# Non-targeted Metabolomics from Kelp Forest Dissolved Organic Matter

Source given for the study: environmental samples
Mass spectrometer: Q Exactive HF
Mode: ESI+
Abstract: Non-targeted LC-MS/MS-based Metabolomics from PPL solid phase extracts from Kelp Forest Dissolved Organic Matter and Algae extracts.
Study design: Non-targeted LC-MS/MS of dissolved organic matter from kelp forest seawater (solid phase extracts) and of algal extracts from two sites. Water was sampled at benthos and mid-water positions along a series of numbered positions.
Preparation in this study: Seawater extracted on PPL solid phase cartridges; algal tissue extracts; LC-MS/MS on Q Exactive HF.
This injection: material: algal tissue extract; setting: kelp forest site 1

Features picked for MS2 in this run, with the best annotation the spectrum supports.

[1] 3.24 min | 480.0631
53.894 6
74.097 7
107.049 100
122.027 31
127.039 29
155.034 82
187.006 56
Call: Precursor ion composition C17H22NO11S2+; no structure assigned.
Fragment ions: m/z 187.006 C7H7O4S+ | m/z 155.034 C7H7O4+ | m/z 127.039 C6H7O3+ | m/z 107.049 C7H7O+

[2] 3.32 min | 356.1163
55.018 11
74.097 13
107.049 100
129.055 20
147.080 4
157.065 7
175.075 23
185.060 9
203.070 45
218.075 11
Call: The ion is C16H22NO6S+. Class: Carboxylic acids and derivatives.
Fragment ions: m/z 203.070 C12H11O3+ | m/z 185.060 C12H9O2+ | m/z 175.075 C11H11O2+ | m/z 157.065 C11H9O+ | m/z 129.055 C6H9O3+ | m/z 107.049 C7H7O+ | m/z 74.097 C4H12N+ | m/z 55.018 C3H3O+

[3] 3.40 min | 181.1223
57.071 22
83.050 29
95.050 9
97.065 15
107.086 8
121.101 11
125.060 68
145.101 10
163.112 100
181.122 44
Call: Ion C11H17O2+, likely [M+H]+ of C11H16O2; structure open.
Chance of each structure for C11H16O2 [M+H]+: 3-methyl-1-(7-oxabicyclo[2.2.1]heptan-2-yl)but-2-en-1-one, CC(C)=CC(=O)C1CC2CCC1O2, p=7% | 2,2-dimethyl-5,6,7,8-tetrahydro-3H-chromen-4-one, CC1(C)CC(=O)C2=C(CCCC2)O1, p=6% | CC(C)=CC(=O)CC1CCCC1=O (in silico), p=3% | not listed, p=84%
Fragment ions: m/z 181.122 precursor | m/z 163.112 C11H15O+ | m/z 145.101 C11H13+ | m/z 125.060 C7H9O2+ | m/z 121.101 C9H13+ | m/z 107.086 C8H11+ | m/z 97.065 C6H9O+ | m/z 95.050 C6H7O+ | m/z 83.050 C5H7O+ | m/z 57.071 C4H9+
